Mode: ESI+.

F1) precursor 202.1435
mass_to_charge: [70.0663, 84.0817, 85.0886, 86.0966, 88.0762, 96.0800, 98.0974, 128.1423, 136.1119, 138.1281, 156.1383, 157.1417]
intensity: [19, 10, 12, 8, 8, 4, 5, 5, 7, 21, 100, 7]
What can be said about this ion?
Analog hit: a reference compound | CC(C)CC(NCCCCCC(=O)O)C(=O)O | [M+H]+ | delta -44.0262 | -C2H4O. Likely C10H19NO3, observed as [M+H]+. The link is tentative. RT 0.8 min.
Peak formulas, by exact mass: 156.1383 C9H18NO+ (loss of CH2O2) | 138.1281 C9H16N+ (loss of CH2O2 + H2O) | 98.0974 C6H12N+ (loss of C4H8O3) | 96.0800 C6H10N+ (loss of C4H10O3) | 88.0762 C4H10NO+ (loss of C6H10O2) | 86.0966 C5H12N+ (loss of C5H8O3) | 70.0663 C4H8N+ (loss of C6H12O3)

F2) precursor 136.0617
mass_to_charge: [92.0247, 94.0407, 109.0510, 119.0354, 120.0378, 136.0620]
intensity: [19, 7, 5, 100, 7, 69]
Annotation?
Neutral formula C5H5N5 ([M+H]+); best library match Adenine, SMILES n1cnc2c(N)nc[nH]c1-2. Belongs to Imidazopyrimidines. RT 0.7 min.
Peak formulas, by exact mass: 136.0620 C5H6N5+ precursor | 119.0354 C5H3N4+ (loss of NH3) | 109.0510 C4H5N4+ (loss of HCN) | 94.0407 C4H4N3+ (loss of CH2N2) | 92.0247 C4H2N3+ (loss of CH4N2)

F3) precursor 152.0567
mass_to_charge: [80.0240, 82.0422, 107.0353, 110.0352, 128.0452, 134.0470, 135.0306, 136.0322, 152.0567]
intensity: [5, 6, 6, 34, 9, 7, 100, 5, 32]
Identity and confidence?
C5H5N5O, seen as [M+H]+. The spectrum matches guanine, Nc1nc(=O)c2[nH]cnc2[nH]1 (MSI level 2). The spectrum does not separate it from Isoguanine (Nc1nc(=O)[nH]c2nc[nH]c12). Class: Organoheterocyclic compounds > Imidazopyrimidines. RT 0.6 min.
Peak formulas, by exact mass: 152.0567 C5H6N5O+ precursor | 135.0306 C5H3N4O+ (loss of NH3) | 134.0470 C5H4N5+ (loss of H2O) | 110.0352 C4H4N3O+ (loss of CH2N2)

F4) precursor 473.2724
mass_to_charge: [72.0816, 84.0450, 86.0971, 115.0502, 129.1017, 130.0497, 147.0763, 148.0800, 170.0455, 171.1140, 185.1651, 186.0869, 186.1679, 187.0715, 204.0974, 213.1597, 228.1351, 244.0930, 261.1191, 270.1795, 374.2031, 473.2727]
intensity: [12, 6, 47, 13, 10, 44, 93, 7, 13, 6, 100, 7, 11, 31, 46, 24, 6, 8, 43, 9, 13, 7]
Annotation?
C20H37N6O7+; most likely C20H36N6O7 as [M+H]+. No structure assigned. Likely class: Polypeptides. Estimated probability 0.99. RT 1.2 min.
Peak formulas, by exact mass: 473.2727 C20H37N6O7+ precursor | 374.2031 C15H28N5O6+ (loss of C5H9NO) | 261.1191 C9H17N4O5+ | 244.0930 C9H14N3O5+ | 228.1351 C10H18N3O3+ | 213.1597 C11H21N2O2+ | 204.0974 C7H14N3O4+ | 186.0869 C7H12N3O3+ | 185.1651 C10H21N2O+ | 171.1140 C8H15N2O2+ | 147.0763 C5H11N2O3+ | 130.0497 C5H8NO3+ | 115.0502 C4H7N2O2+ | 86.0971 C5H12N+ | 84.0450 C4H6NO+ | 72.0816 C4H10N+
Possible structures for C20H36N6O7 [M+H]+ (probability): CC(C)CC(NC(=O)C(N)C(C)C)C(=O)NCC(=O)NCC(=O)NC(CCC(N)=O)C(=O)O (in silico) (0.11) | CCC(C)C(NC(=O)C(N)C(C)C)C(=O)NCC(=O)NCC(=O)NC(CCC(N)=O)C(=O)O (in silico) (0.04) | none of these (0.85)

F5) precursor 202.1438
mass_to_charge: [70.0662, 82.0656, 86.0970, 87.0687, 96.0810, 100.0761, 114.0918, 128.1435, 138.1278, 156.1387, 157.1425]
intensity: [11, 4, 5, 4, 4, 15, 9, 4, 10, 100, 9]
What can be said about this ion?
C10H20NO3+; most likely C10H19NO3 as [M+H]+. No structure assigned. Likely class: Carboxylic acids and derivatives. Estimated probability 0.98. RT 0.9 min.
Peak formulas, by exact mass: 156.1387 C9H18NO+ (loss of CH2O2) | 138.1278 C9H16N+ (loss of CH2O2 + H2O) | 128.1435 C8H18N+ (loss of C2H2O3) | 114.0918 C6H12NO+ (loss of C4H8O2) | 100.0761 C5H10NO+ (loss of C5H10O2) | 96.0810 C6H10N+ (loss of C4H10O3) | 86.0970 C5H12N+ (loss of C5H8O3) | 82.0656 C5H8N+ (loss of C5H12O3) | 70.0662 C4H8N+ (loss of C6H12O3)
Possible structures for C10H19NO3 [M+H]+ (probability): CC(=O)C(C)NC(CC(C)C)C(=O)O (in silico) (0.08) | CCC(C)C(NC(C)C(C)=O)C(=O)O (in silico) (0.07) | none of these (0.85)

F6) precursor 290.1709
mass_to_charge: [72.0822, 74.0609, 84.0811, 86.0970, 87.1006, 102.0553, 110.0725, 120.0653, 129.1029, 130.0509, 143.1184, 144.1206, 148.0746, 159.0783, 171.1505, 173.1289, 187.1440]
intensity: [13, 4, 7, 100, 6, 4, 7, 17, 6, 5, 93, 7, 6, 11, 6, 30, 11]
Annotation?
C12H24N3O5+; most likely C12H23N3O5 as [M+H]+. No structure assigned. Estimated probability 0.96. RT 0.9 min.
Peak formulas, by exact mass: 187.1440 C9H19N2O2+ (loss of C3H5NO3) | 173.1289 C8H17N2O2+ (loss of C4H7NO3) | 171.1505 C9H19N2O+ (loss of C3H5NO4) | 159.0783 C9H9N3+• | 148.0746 C9H10NO+ (loss of C3H14N2O4) | 143.1184 C7H15N2O+ (loss of C5H9NO4) | 130.0509 C5H8NO3+ (loss of C7H16N2O2) | 120.0653 C4H10NO3+ (loss of C8H14N2O2) | 102.0553 C4H8NO2+ (loss of C8H16N2O3) | 86.0970 C5H12N+ | 84.0811 C5H10N+ | 74.0609 C3H8NO+
Possible structures for C12H23N3O5 [M+H]+ (probability): Gly-Ile-Thr, CCC(C)C(NC(=O)CN)C(=O)NC(C(=O)O)C(C)O (0.23) | Gly-Leu-Thr, CC(C)CC(NC(=O)CN)C(=O)NC(C(=O)O)C(C)O (0.05) | none of these (0.72)

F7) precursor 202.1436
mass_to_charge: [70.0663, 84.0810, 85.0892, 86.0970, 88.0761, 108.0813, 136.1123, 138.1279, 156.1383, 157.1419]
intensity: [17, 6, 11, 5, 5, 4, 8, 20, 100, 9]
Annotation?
C10H20NO3+; most likely C10H19NO3 as [M+H]+. No structure assigned. Likely class: Carboxylic acids and derivatives. Estimated probability 0.97. RT 0.8 min.
Peak formulas, by exact mass: 156.1383 C9H18NO+ (loss of CH2O2) | 138.1279 C9H16N+ (loss of CH2O2 + H2O) | 136.1123 C9H14N+ (loss of CH6O3) | 108.0813 C7H10N+ (loss of C3H10O3) | 88.0761 C4H10NO+ (loss of C6H10O2) | 86.0970 C5H12N+ (loss of C5H8O3) | 84.0810 C5H10N+ (loss of C5H10O3) | 70.0663 C4H8N+ (loss of C6H12O3)
Possible structures for C10H19NO3 [M+H]+ (probability): CC(=O)C(C)NC(CC(C)C)C(=O)O (in silico) (0.08) | CCC(C)C(NC(C)C(C)=O)C(=O)O (in silico) (0.07) | none of these (0.85)

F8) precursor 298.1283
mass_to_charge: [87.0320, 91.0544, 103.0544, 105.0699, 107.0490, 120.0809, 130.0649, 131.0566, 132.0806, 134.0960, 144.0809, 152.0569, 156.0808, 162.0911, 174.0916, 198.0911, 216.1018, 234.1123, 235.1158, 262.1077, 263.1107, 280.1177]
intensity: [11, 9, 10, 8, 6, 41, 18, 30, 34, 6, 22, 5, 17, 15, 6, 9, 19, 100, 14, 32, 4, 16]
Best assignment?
C14H20NO6+; most likely C14H19NO6 as [M+H]+. No structure assigned. Likely class: Carboxylic acids and derivatives. Estimated probability 0.99. RT 1.0 min.
Peak formulas, by exact mass: 280.1177 C14H18NO5+ (loss of H2O) | 262.1077 C14H16NO4+ (loss of 2 H2O) | 234.1123 C13H16NO3+ (loss of CH2O2 + H2O) | 216.1018 C13H14NO2+ (loss of CH6O4) | 198.0911 C13H12NO+ (loss of CH8O5) | 174.0916 C11H12NO+ (loss of C3H8O5) | 162.0911 C10H12NO+ (loss of C4H8O5) | 156.0808 C11H10N+ (loss of C3H10O6) | 144.0809 C10H10N+ (loss of C4H10O6) | 134.0960 C9H12N+ (loss of C5H8O6) | 132.0806 C9H10N+ (loss of C5H10O6) | 130.0649 C9H8N+ (loss of C5H12O6) | 120.0809 C8H10N+ (loss of C6H10O6) | 107.0490 C7H7O+ (loss of C7H13NO5) | 105.0699 C8H9+ (loss of C6H11NO6) | 103.0544 C8H7+ (loss of C6H13NO6) | 91.0544 C7H7+
Possible structures for C14H19NO6 [M+H]+ (probability): O=C(O)C(Cc1ccccc1)NCC1(O)OCC(O)C1O (0.28) | O=CC(NC(Cc1ccccc1)C(=O)O)C(O)C(O)CO (in silico) (0.05) | O=C(O)C(Cc1ccccc1)N=CC(O)C(O)C(O)CO (in silico) (0.03) | none of these (0.64)

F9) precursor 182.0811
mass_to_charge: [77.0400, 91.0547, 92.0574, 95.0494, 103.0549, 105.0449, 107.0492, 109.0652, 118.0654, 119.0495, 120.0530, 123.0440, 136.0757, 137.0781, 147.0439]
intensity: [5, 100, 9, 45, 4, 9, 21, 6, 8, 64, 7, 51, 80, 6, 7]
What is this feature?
Level 2: Tyrosine | C9H11NO3 | [M+H]+ | NC(Cc1ccc(O)cc1)C(=O)O. Compound class: Organic acids and derivatives / Carboxylic acids and derivatives. RT 0.6 min.
Peak formulas, by exact mass: 147.0439 C9H7O2+ (loss of H2O + NH3) | 136.0757 C8H10NO+ tyrosine immonium | 123.0440 C7H7O2+ (loss of C2H5NO) | 119.0495 C8H7O+ (loss of CH5NO2) | 118.0654 C8H8N+ (loss of CH2O2 + H2O) | 109.0652 C7H9O+ (loss of C2H3NO2) | 107.0492 C7H7O+ hydroxybenzyl | 103.0549 C8H7+ (loss of CH5NO3) | 95.0494 C6H7O+ (loss of C3H5NO2) | 91.0547 C7H7+ benzyl/tropylium

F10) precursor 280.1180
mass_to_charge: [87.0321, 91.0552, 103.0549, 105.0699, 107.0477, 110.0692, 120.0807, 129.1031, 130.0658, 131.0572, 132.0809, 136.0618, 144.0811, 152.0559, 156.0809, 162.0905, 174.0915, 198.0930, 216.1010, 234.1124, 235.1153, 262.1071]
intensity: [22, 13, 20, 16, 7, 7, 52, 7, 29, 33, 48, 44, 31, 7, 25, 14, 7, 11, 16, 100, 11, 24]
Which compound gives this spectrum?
Ion formula C14H18NO5+; adduct and structure open. Likely class: Carboxylic acids and derivatives. Possibly formed in the source. Estimated probability 0.99. RT 1.1 min.
Peak formulas, by exact mass: 262.1071 C14H16NO4+ (loss of H2O) | 234.1124 C13H16NO3+ (loss of CH2O2) | 216.1010 C13H14NO2+ (loss of CH2O2 + H2O) | 174.0915 C11H12NO+ (loss of C3H6O4) | 162.0905 C10H12NO+ (loss of C4H6O4) | 156.0809 C11H10N+ (loss of C3H8O5) | 152.0559 C4H10NO5+ (loss of C10H8) | 144.0811 C10H10N+ (loss of C4H8O5) | 132.0809 C9H10N+ (loss of C5H8O5) | 130.0658 C9H8N+ (loss of C5H10O5) | 120.0807 C8H10N+ (loss of C6H8O5) | 105.0699 C8H9+ (loss of C6H9NO5) | 103.0549 C8H7+ (loss of C6H11NO5) | 91.0552 C7H7+ (loss of C7H11NO5)

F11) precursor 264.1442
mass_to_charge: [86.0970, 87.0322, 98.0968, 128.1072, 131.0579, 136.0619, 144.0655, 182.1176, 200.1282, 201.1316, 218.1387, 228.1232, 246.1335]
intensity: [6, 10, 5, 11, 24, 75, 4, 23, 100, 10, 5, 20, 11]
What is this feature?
Ion formula C11H22NO6+; adduct and structure open. Likely class: Carboxylic acids and derivatives. Estimated probability 0.94. RT 0.7 min.
Peak formulas, by exact mass: 246.1335 C11H20NO5+ (loss of H2O) | 228.1232 C11H18NO4+ (loss of 2 H2O) | 218.1387 C10H20NO4+ (loss of CH2O2) | 200.1282 C10H18NO3+ (loss of CH2O2 + H2O) | 182.1176 C10H16NO2+ (loss of CH6O4) | 144.0655 C6H10NO3+ (loss of C5H12O3) | 128.1072 C7H14NO+ (loss of C4H8O5) | 98.0968 C6H12N+ (loss of C5H10O6) | 86.0970 C5H12N+ (loss of C6H10O6)
Possible structures for C11H21NO6 [M+H]+ (probability): CC(C)CC(NCC(=O)C(O)C(O)CO)C(=O)O (0.28) | CC(C)CC(NCC1(O)OCC(O)C1O)C(=O)O (in silico) (0.13) | none of these (0.59)

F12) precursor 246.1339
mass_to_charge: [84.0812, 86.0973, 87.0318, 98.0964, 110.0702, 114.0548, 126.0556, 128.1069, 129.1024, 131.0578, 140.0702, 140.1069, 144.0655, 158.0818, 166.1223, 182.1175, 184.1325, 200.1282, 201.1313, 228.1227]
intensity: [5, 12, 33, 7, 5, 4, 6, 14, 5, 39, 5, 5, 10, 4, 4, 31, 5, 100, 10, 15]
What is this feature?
Ion formula C11H20NO5+; adduct and structure open. Likely class: Carboxylic acids and derivatives. Estimated probability 0.99. RT 0.7 min.
Peak formulas, by exact mass: 228.1227 C11H18NO4+ (loss of H2O) | 200.1282 C10H18NO3+ (loss of CH2O2) | 184.1325 C10H18NO2+ (loss of CH2O3) | 182.1175 C10H16NO2+ (loss of CH2O2 + H2O) | 166.1223 C10H16NO+ (loss of CH4O4) | 158.0818 C7H12NO3+ (loss of C4H8O2) | 144.0655 C6H10NO3+ (loss of C5H10O2) | 140.1069 C8H14NO+ (loss of C3H6O4) | 140.0702 C7H10NO2+ (loss of C4H10O3) | 128.1069 C7H14NO+ (loss of C4H6O4) | 126.0556 C6H8NO2+ (loss of C5H12O3) | 114.0548 C5H8NO2+ (loss of C6H12O3) | 98.0964 C6H12N+ (loss of C5H8O5) | 86.0973 C5H12N+ (loss of C6H8O5) | 84.0812 C5H10N+ (loss of C6H10O5)

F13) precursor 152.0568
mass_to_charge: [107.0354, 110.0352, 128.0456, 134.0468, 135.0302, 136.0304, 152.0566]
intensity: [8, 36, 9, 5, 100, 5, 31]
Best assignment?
Putatively guanine (C5H5N5O, [M+H]+): Nc1nc(=O)c2[nH]cnc2[nH]1 The isomer Isoguanine (Nc1nc(=O)[nH]c2nc[nH]c12) fits about as well. Compound class: Organoheterocyclic compounds > Imidazopyrimidines. RT 0.6 min.
Peak formulas, by exact mass: 152.0566 C5H6N5O+ precursor | 135.0302 C5H3N4O+ (loss of NH3) | 134.0468 C5H4N5+ (loss of H2O) | 110.0352 C4H4N3O+ (loss of CH2N2)

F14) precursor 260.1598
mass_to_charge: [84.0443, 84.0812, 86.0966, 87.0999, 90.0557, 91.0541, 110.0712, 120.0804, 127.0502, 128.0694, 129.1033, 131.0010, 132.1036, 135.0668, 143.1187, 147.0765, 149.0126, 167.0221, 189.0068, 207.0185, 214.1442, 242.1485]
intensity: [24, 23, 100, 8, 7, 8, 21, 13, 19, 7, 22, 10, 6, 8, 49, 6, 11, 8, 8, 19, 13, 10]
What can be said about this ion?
C11H22N3O4+; most likely C11H21N3O4 as [M+H]+. No structure assigned. Estimated probability 0.98. RT 1.0 min.
Peak formulas, by exact mass: 242.1485 C11H20N3O3+ (loss of H2O) | 147.0765 C5H11N2O3+ (loss of C6H11NO) | 143.1187 C7H15N2O+ (loss of C4H7NO3) | 128.0694 C6H10NO2+ (loss of C5H12N2O2) | 127.0502 C5H7N2O2+ (loss of C6H15NO2) | 120.0804 C8H10N+ (loss of C3H12N2O4) | 110.0712 C5H8N3+ (loss of C6H14O4) | 91.0541 C7H7+ (loss of C4H15N3O4) | 90.0557 C3H8NO2+ (loss of C8H14N2O2) | 86.0966 C5H12N+ (loss of C6H10N2O4) | 84.0812 C5H10N+ (loss of C6H12N2O4) | 84.0443 C4H6NO+ (loss of C7H16N2O3)

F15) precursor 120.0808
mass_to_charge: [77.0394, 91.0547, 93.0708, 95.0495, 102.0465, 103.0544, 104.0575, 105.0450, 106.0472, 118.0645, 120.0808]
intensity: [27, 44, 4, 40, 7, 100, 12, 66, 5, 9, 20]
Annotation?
Ion formula C8H10N+; adduct and structure open. Estimated probability 1.00. RT 0.8 min.
Peak formulas, by exact mass: 120.0808 C8H10N+ precursor | 103.0544 C8H7+ (loss of NH3) | 93.0708 C7H9+ (loss of HCN) | 91.0547 C7H7+ (loss of CH3N) | 77.0394 C6H5+ (loss of C2H5N)

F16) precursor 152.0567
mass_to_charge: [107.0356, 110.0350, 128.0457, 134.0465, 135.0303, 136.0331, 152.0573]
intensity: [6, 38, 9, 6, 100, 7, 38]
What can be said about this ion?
guanine, C5H5N5O, [M+H]+, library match (level 2). SMILES n1c[nH]c2c(=O)nc(N)[nH]c12. Class: Organoheterocyclic compounds > Imidazopyrimidines. RT 0.7 min.
Peak formulas, by exact mass: 152.0573 C5H6N5O+ precursor | 135.0303 C5H3N4O+ (loss of NH3) | 134.0465 C5H4N5+ (loss of H2O) | 110.0350 C4H4N3O+ (loss of CH2N2)

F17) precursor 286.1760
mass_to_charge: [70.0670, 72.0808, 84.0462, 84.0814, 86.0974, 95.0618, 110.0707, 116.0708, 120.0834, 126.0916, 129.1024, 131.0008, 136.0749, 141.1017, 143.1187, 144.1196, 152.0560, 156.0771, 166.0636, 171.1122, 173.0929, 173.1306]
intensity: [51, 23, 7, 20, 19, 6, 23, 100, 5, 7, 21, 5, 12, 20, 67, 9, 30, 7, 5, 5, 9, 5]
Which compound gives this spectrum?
C13H24N3O4+; most likely C13H23N3O4 as [M+H]+. No structure assigned. Estimated probability 0.99. RT 1.2 min.
Peak formulas, by exact mass: 173.0929 C7H13N2O3+ (loss of C6H11NO) | 171.1122 C8H15N2O2+ (loss of C5H9NO2) | 156.0771 C6H10N3O2+ (loss of C7H14O2) | 143.1187 C7H15N2O+ (loss of C6H9NO3) | 141.1017 C7H13N2O+ (loss of C6H11NO3) | 136.0749 C8H10NO+ (loss of C5H14N2O3) | 126.0916 C7H12NO+ (loss of C6H12N2O3) | 116.0708 C5H10NO2+ (loss of C8H14N2O2) | 110.0707 C5H8N3+ (loss of C8H16O4) | 86.0974 C5H12N+ | 84.0814 C5H10N+ | 72.0808 C4H10N+
Possible structures for C13H23N3O4 [M+H]+ (probability): Ala-Val-Pro, CC(N)C(=O)NC(C(=O)N1CCCC1C(=O)O)C(C)C (0.06) | CC(C)CC(N)C(=O)NCC(=O)N1CCCC1C(=O)O (0.05) | none of these (0.89)

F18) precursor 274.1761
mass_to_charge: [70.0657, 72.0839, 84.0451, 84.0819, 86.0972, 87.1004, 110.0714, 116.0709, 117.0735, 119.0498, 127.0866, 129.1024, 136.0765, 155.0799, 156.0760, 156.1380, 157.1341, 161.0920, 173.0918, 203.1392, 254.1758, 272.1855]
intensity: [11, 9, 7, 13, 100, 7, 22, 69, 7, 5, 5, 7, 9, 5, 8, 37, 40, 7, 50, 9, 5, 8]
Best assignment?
Ion formula C12H24N3O4+; adduct and structure open. This ion alone may not settle the call. Estimated probability 0.90. RT 1.1 min.
Peak formulas, by exact mass: 203.1392 C9H19N2O3+ (loss of C3H5NO) | 173.0918 C7H13N2O3+ (loss of C5H11NO) | 161.0920 C6H13N2O3+ (loss of C6H11NO) | 157.1341 C8H17N2O+ (loss of C4H7NO3) | 156.1380 C9H18NO+ (loss of C3H6N2O3) | 156.0760 C6H10N3O2+ (loss of C6H14O2) | 136.0765 C8H10NO+ (loss of C4H14N2O3) | 127.0866 C6H11N2O+ (loss of C6H13NO3) | 119.0498 C8H7O+ (loss of C4H17N3O3) | 116.0709 C5H10NO2+ (loss of C7H14N2O2) | 110.0714 C5H8N3+ (loss of C7H16O4) | 86.0972 C5H12N+ (loss of C7H12N2O4) | 84.0819 C5H10N+ (loss of C7H14N2O4) | 84.0451 C4H6NO+ (loss of C8H18N2O3) | 70.0657 C4H8N+

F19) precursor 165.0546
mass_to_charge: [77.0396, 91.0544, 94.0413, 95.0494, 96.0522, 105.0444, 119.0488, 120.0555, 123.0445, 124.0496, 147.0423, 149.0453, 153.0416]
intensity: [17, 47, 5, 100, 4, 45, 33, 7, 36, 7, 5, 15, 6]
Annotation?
Ion formula C9H9O3+; adduct and structure open. Estimated probability 1.00. RT 0.5 min.
Peak formulas, by exact mass: 123.0445 C7H7O2+ (loss of C2H2O) | 119.0488 C8H7O+ (loss of CH2O2) | 95.0494 C6H7O+ (loss of C3H2O2) | 91.0544 C7H7+ (loss of C2H2O3) | 77.0396 C6H5+ (loss of C3H4O3)

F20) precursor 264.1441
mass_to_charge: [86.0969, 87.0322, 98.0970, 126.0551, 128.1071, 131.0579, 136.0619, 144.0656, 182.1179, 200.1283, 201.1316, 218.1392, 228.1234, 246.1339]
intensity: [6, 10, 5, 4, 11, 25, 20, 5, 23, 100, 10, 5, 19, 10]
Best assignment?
C11H22NO6+; most likely C11H21NO6 as [M+H]+. No structure assigned. Likely class: Carboxylic acids and derivatives. Estimated probability 0.99. RT 0.7 min.
Peak formulas, by exact mass: 246.1339 C11H20NO5+ (loss of H2O) | 228.1234 C11H18NO4+ (loss of 2 H2O) | 218.1392 C10H20NO4+ (loss of CH2O2) | 200.1283 C10H18NO3+ (loss of CH2O2 + H2O) | 182.1179 C10H16NO2+ (loss of CH6O4) | 144.0656 C6H10NO3+ (loss of C5H12O3) | 128.1071 C7H14NO+ (loss of C4H8O5) | 126.0551 C6H8NO2+ (loss of C5H14O4) | 98.0970 C6H12N+ (loss of C5H10O6) | 86.0969 C5H12N+ (loss of C6H10O6)
Possible structures for C11H21NO6 [M+H]+ (probability): CC(C)CC(NCC(=O)C(O)C(O)CO)C(=O)O (0.19) | CC(C)CC(NCC1(O)OCC(O)C1O)C(=O)O (in silico) (0.16) | none of these (0.65)

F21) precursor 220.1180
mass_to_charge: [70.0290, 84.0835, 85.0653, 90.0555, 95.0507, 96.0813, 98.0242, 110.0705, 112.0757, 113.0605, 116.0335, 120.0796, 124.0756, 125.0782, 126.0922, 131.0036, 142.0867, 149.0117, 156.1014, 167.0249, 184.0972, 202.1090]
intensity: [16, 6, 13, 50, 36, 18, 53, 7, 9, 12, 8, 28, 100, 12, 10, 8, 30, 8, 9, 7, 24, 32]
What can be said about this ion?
Level 3: C9H17NO5 | [M+H]+ | pantothenic acid or isomer | CC(C)(CO)C(O)C(=O)NCCC(=O)O. Compound class: Organic oxygen compounds / Organooxygen compounds. RT 1.1 min.
Peak formulas, by exact mass: 184.0972 C9H14NO3+ (loss of 2 H2O) | 156.1014 C8H14NO2+ (loss of CH2O2 + H2O) | 142.0867 C7H12NO2+ (loss of C2H6O3) | 124.0756 C7H10NO+ (loss of C2H8O4) | 116.0335 C4H6NO3+ (loss of C5H12O2) | 113.0605 C6H9O2+ (loss of C3H9NO3) | 112.0757 C6H10NO+ (loss of C3H8O4) | 98.0242 C4H4NO2+ (loss of C5H14O3) | 96.0813 C6H10N+ (loss of C3H8O5) | 90.0555 C3H8NO2+ (loss of C6H10O3) | 85.0653 C5H9O+ (loss of C4H9NO4) | 70.0290 C3H4NO+ (loss of C6H14O4)

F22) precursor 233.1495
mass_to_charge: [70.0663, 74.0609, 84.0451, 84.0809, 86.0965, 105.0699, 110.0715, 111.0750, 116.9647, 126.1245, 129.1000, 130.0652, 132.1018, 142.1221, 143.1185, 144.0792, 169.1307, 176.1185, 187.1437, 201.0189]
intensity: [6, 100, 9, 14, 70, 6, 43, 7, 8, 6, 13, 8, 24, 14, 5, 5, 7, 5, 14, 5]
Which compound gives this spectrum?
C10H21N2O4+; most likely C10H20N2O4 as [M+H]+. No structure assigned. Likely class: Carboxylic acids and derivatives. Estimated probability 0.95. RT 1.0 min.
Peak formulas, by exact mass: 187.1437 C9H19N2O2+ (loss of CH2O2) | 143.1185 C7H15N2O+ (loss of C3H6O3) | 142.1221 C8H16NO+ (loss of C2H5NO3) | 132.1018 C6H14NO2+ (loss of C4H7NO2) | 130.0652 C9H8N+ (loss of CH13NO4) | 105.0699 C8H9+ (loss of C2H12N2O4) | 86.0965 C5H12N+ (loss of C5H9NO4) | 84.0809 C5H10N+ (loss of C5H11NO4) | 84.0451 C4H6NO+ (loss of C6H15NO3) | 74.0609 C3H8NO+ (loss of C7H13NO3) | 70.0663 C4H8N+ (loss of C6H13NO4)

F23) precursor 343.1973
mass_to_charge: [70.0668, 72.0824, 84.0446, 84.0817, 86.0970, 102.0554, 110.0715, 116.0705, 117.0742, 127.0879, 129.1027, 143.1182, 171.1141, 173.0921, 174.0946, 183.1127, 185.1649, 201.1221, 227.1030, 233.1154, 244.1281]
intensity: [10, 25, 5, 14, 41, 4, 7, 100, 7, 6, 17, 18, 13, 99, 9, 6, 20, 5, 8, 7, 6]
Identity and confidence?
C15H27N4O5+; most likely C15H26N4O5 as [M+H]+. No structure assigned. Estimated probability 0.92. RT 1.2 min.
Peak formulas, by exact mass: 244.1281 C10H18N3O4+ (loss of C5H9NO) | 227.1030 C10H15N2O4+ (loss of C5H12N2O) | 201.1221 C9H17N2O3+ (loss of C6H10N2O2) | 185.1649 C10H21N2O+ (loss of C5H6N2O4) | 183.1127 C9H15N2O2+ (loss of C6H12N2O3) | 173.0921 C7H13N2O3+ (loss of C8H14N2O2) | 171.1141 C8H15N2O2+ (loss of C7H12N2O3) | 143.1182 C7H15N2O+ | 116.0705 C5H10NO2+ | 110.0715 C5H8N3+ | 102.0554 C4H8NO2+ | 86.0970 C5H12N+ | 84.0817 C5H10N+ | 84.0446 C4H6NO+

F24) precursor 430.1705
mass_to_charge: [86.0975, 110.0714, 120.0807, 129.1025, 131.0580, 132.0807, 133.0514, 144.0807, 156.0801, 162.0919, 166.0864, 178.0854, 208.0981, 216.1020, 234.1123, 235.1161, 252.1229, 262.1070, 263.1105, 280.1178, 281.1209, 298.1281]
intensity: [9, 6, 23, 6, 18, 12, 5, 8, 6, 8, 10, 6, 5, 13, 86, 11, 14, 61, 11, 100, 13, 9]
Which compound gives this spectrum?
C19H28NO10+; most likely C19H27NO10 as [M+H]+. No structure assigned. Estimated probability 0.94. RT 1.0 min.
Peak formulas, by exact mass: 298.1281 C14H20NO6+ (loss of C5H8O4) | 280.1178 C14H18NO5+ (loss of C5H10O5) | 262.1070 C14H16NO4+ (loss of C5H12O6) | 252.1229 C13H18NO4+ (loss of C6H10O6) | 234.1123 C13H16NO3+ (loss of C6H12O7) | 216.1020 C13H14NO2+ | 208.0981 C11H14NO3+ | 178.0854 C10H12NO2+ | 166.0864 C9H12NO2+ | 162.0919 C10H12NO+ | 156.0801 C11H10N+ | 144.0807 C10H10N+ | 132.0807 C9H10N+ | 120.0807 C8H10N+ | 86.0975 C5H12N+

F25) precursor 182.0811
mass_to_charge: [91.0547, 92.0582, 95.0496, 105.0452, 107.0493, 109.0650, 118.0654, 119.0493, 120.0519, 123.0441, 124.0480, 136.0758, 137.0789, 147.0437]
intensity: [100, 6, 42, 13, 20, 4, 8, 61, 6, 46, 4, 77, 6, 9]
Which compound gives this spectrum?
Neutral formula C9H11NO3 ([M+H]+); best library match Tyrosine, SMILES NC(Cc1ccc(O)cc1)C(=O)O. (Carboxylic acids and derivatives). RT 0.5 min.
Peak formulas, by exact mass: 147.0437 C9H7O2+ (loss of H2O + NH3) | 136.0758 C8H10NO+ tyrosine immonium | 123.0441 C7H7O2+ (loss of C2H5NO) | 119.0493 C8H7O+ (loss of CH5NO2) | 118.0654 C8H8N+ (loss of CH2O2 + H2O) | 109.0650 C7H9O+ (loss of C2H3NO2) | 107.0493 C7H7O+ hydroxybenzyl | 95.0496 C6H7O+ (loss of C3H5NO2) | 91.0547 C7H7+ benzyl/tropylium

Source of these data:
Source given for the study: food metagenome
Acquired on: maXis
Preparation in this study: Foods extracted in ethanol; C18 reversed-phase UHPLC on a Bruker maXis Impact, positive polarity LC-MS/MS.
Sample metadata: extract: ethanol; method: C18 RP-UHPLC, positive mode, maXis Impact; dose: 1x dilution; material: food
Study: FOOD Project - Plate 1
Keywords: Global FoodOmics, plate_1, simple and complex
